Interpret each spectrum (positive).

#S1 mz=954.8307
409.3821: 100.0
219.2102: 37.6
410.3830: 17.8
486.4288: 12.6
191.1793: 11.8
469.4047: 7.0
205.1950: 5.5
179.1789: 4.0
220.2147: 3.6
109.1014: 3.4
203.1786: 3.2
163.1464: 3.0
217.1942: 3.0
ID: No confident match or formula. RT 19.9 min.

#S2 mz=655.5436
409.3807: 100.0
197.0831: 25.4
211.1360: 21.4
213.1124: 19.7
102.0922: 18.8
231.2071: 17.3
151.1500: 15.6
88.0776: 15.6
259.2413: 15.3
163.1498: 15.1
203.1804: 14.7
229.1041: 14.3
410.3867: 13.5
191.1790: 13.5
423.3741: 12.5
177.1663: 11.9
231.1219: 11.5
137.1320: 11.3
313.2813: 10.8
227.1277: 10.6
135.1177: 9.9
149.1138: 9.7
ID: Ion formula C41H71N2O4+; adduct and structure open. Another ion of the same compound would help confirm this. (p = 0.95). RT 19.2 min.
Assigned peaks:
- 102.0922 = C5H12NO+
- 137.1320 = C10H17+
- 197.0831 = C13H11NO+•
- 211.1360 = C15H17N+•
- 213.1124 = C11H17O4+
- 227.1277 = C12H19O4+
- 231.2071 = C12H27N2O2+
- 259.2413 = C19H31+
- 423.3741 = C29H47N2+

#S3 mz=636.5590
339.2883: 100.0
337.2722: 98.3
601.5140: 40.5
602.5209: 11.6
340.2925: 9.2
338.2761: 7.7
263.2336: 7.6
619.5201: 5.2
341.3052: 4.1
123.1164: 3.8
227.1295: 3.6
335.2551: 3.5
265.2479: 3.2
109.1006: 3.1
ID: [M+NH4]+ of DG 18:1_18:2, C39H70O5 (rule-based lipid annotation). RT 19.8 min.
Assigned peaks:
- 337.2722 = C21H37O3+
- 339.2883 = C21H39O3+
- 341.3052 = C21H41O3+

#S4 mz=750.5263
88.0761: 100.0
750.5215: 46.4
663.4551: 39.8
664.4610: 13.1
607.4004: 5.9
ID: Unknown. RT 19.5 min.

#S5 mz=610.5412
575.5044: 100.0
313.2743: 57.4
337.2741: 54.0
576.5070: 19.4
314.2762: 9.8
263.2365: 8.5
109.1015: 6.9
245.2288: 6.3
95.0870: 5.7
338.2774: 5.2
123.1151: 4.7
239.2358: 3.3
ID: Head-group and chain ions give diacylglycerol: DG 16:0_18:2, C37H68O5, [M+NH4]+. RT 19.5 min.
Assigned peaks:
- 109.1015 = C8H13+
- 263.2365 = C18H31O+
- 313.2743 = C19H37O3+
- 337.2741 = C21H37O3+
- 575.5044 = C37H67O4+ (H2O + NH3 lost)

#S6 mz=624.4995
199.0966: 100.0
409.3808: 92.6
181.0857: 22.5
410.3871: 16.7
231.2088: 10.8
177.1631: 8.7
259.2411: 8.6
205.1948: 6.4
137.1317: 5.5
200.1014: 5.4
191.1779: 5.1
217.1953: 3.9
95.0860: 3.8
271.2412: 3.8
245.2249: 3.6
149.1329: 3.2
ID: Ion C40H66NO4+, likely [M+NH4]+ of C40H62O4; structure open. (p = 0.96). RT 18.9 min.
Assigned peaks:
- 137.1317 = C10H17+
- 177.1631 = C13H21+
- 181.0857 = C10H13O3+
- 199.0966 = C10H15O4+
- 205.1948 = C15H25+
- 259.2411 = C19H31+
- 409.3808 = C30H49+

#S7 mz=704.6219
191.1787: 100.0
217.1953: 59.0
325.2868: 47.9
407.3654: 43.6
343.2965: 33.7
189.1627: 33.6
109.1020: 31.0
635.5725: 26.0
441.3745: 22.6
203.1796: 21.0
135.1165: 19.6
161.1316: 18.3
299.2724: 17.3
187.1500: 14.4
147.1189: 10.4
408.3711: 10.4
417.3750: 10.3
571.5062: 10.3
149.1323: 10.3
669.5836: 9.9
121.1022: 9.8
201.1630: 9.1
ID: Ion C44H82NO5+, likely [M+NH4]+ of C44H78O5; structure open. (p = 0.95). RT 19.6 min.
Assigned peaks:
- 109.1020 = C8H13+
- 201.1630 = C15H21+
- 217.1953 = C16H25+
- 299.2724 = C22H35+
- 417.3750 = C28H49O2+
- 571.5062 = C38H67O3+ (C6H15NO2 lost)
- 669.5836 = C44H77O4+ (H2O + NH3 lost)

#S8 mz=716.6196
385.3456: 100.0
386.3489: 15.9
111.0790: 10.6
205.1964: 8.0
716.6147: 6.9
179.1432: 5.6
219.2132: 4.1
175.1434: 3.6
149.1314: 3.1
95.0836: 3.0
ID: No annotation. RT 19.7 min.

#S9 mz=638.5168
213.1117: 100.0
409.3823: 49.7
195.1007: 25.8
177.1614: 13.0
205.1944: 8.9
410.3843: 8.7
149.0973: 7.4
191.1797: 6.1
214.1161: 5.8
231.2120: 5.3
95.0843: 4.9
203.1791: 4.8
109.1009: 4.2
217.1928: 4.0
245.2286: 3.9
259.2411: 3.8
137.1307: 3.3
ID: Ion C41H68NO4+, likely [M+NH4]+ of C41H64O4; structure open. (p = 0.95). RT 19.1 min.
Assigned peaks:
- 109.1009 = C8H13+
- 195.1007 = C11H15O3+
- 205.1944 = C15H25+
- 213.1117 = C11H17O4+
- 231.2120 = C17H27+
- 409.3823 = C30H49+

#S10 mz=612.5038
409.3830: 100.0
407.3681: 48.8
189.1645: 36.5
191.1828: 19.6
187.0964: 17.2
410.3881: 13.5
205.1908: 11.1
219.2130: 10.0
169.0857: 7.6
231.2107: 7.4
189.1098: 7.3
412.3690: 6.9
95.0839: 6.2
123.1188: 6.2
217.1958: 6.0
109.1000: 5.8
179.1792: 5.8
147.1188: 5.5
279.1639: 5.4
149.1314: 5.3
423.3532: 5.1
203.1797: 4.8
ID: Unassigned. RT 19.2 min.

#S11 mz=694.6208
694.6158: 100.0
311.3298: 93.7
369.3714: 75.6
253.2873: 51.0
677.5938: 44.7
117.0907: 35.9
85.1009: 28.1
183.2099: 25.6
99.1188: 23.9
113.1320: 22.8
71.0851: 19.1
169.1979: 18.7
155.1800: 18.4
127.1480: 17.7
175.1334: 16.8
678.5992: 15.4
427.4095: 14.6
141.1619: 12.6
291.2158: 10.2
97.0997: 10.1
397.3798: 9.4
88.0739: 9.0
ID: Ion C39H84NO8+, likely [M+NH4]+ of C39H80O8; structure open. Likely class: Organooxygen compounds. (p = 0.95). RT 19.2 min.
Assigned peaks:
- 71.0851 = C5H11+
- 85.1009 = C6H13+
- 113.1320 = C8H17+
- 117.0907 = C6H13O2+
- 127.1480 = C9H19+
- 155.1800 = C11H23+
- 175.1334 = C9H19O3+
- 183.2099 = C13H27+
- 291.2158 = C15H31O5+
- 311.3298 = C21H43O+
- 369.3714 = C24H49O2+
- 677.5938 = C39H81O8+ (NH3 lost)
- 694.6158 = C39H84NO8+ precursor
Candidates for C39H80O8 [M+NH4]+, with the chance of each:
- CCCCCCCCCCCCCCCCCCOC(C)COC(C)COC(C)COC(C)COC(C)COC(C)COC(C)CO (0.08)
- CCCCCCCCCCCCCCCCCCOCC(C)OCC(C)OCC(C)OCC(C)OCC(C)OCC(C)OCC(C)O (in silico) (0.07)
- not listed (0.85)

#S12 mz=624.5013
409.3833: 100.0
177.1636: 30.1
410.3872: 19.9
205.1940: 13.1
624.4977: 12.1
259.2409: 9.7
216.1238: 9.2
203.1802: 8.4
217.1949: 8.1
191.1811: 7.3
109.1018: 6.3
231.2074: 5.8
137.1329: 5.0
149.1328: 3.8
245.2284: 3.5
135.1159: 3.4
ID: Ion C40H66NO4+, likely [M+NH4]+ of C40H62O4; structure open. (p = 0.95). RT 19.9 min.
Assigned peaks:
- 109.1018 = C8H13+
- 137.1329 = C10H17+
- 177.1636 = C13H21+
- 205.1940 = C15H25+
- 216.1238 = C10H18NO4+
- 217.1949 = C16H25+
- 259.2409 = C19H31+
- 409.3833 = C30H49+
- 624.4977 = C40H66NO4+ precursor

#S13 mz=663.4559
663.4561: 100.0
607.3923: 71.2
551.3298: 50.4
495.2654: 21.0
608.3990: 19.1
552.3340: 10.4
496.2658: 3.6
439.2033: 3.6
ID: Tris(2,4-di-tert-butylphenyl)phosphate, C42H63O4P, [M+H]+, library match (level 2). SMILES CC(C)(C)c1ccc(OP(=O)(Oc2ccc(C(C)(C)C)cc2C(C)(C)C)Oc2ccc(C(C)(C)C)cc2C(C)(C)C)c(C(C)(C)C)c1. RT 19.5 min.
Assigned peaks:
- 439.2033 = C26H32O4P+
- 495.2654 = C30H40O4P+ (C12H24 lost)
- 551.3298 = C34H48O4P+ (C8H16 lost)
- 607.3923 = C38H56O4P+ (C4H8 lost)
- 608.3990 = C38H57O4P+•
- 663.4561 = C42H64O4P+ precursor

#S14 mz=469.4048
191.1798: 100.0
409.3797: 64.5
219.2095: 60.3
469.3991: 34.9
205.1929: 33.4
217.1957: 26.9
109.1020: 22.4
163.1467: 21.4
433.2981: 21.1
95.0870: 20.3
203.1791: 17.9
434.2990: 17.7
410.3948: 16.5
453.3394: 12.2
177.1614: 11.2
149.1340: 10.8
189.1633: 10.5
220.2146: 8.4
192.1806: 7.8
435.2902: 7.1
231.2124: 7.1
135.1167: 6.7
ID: Ion formula C32H53O2+; adduct and structure open. Another ion of the same compound would help confirm this. (p = 0.91). RT 19.9 min.
Assigned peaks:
- 109.1020 = C8H13+
- 217.1957 = C16H25+
- 219.2095 = C16H27+
- 469.3991 = C32H53O2+ precursor

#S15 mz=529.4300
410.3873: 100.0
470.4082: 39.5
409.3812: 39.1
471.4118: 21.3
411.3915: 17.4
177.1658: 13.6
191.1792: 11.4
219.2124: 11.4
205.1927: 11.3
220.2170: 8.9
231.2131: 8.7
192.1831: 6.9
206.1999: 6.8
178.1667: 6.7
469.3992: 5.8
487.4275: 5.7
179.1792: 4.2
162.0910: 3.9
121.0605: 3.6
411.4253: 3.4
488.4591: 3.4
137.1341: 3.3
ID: Not annotated. RT 19.4 min.

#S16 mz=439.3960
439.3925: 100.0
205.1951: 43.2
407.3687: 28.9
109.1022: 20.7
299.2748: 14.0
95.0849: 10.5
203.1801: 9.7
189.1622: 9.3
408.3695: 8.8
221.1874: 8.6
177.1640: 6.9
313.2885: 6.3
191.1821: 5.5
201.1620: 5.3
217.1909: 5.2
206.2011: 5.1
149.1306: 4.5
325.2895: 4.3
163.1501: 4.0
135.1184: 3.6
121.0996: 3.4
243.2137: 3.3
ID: Ion formula C31H51O+; adduct and structure open. Likely class: Prenol lipids. (p = 0.97). RT 19.4 min.
Assigned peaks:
- 95.0849 = C7H11+
- 177.1640 = C13H21+
- 205.1951 = C15H25+
- 299.2748 = C22H35+ (C9H16O lost)
- 313.2885 = C23H37+ (C8H14O lost)
- 325.2895 = C24H37+ (C7H14O lost)
- 407.3687 = C30H47+ (CH4O lost)
- 439.3925 = C31H51O+ precursor

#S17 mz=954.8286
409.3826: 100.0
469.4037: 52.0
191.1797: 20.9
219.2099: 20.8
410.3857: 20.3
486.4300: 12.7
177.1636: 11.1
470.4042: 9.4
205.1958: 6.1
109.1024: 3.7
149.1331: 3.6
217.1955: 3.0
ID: No confident match or formula. RT 19.4 min.

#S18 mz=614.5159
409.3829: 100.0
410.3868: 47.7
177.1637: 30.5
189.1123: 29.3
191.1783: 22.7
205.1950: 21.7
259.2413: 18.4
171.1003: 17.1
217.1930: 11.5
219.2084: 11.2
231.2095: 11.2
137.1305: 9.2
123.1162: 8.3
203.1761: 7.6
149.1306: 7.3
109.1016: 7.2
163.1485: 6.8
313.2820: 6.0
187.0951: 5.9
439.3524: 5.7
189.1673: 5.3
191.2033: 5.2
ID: Ion C39H68NO4+, likely [M+NH4]+ of C39H64O4; structure open. Likely class: Prenol lipids. (p = 0.96). RT 19.0 min.
Assigned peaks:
- 109.1016 = C8H13+
- 177.1637 = C13H21+
- 189.1123 = C9H17O4+
- 205.1950 = C15H25+
- 231.2095 = C17H27+
- 259.2413 = C19H31+
- 409.3829 = C30H49+

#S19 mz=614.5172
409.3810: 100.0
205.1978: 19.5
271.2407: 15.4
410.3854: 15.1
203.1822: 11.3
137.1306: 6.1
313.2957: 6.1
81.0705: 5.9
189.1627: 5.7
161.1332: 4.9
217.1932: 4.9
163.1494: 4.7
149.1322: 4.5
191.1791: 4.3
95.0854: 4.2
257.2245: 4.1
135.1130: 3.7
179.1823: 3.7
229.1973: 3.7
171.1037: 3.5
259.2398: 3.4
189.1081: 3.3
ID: Ion C39H68NO4+, likely [M+NH4]+ of C39H64O4; structure open. (p = 0.95). RT 19.6 min.
Assigned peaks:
- 81.0705 = C6H9+
- 95.0854 = C7H11+
- 271.2407 = C20H31+
- 409.3810 = C30H49+

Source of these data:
Source given for the study: eudicotyledons
Mass spectrometer: Maxis II q-TOF
Preparation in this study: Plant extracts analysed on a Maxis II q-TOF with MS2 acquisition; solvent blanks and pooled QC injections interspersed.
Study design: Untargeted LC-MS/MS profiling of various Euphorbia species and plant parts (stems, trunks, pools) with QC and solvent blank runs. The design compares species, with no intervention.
Data set: Various plant parts
MassIVE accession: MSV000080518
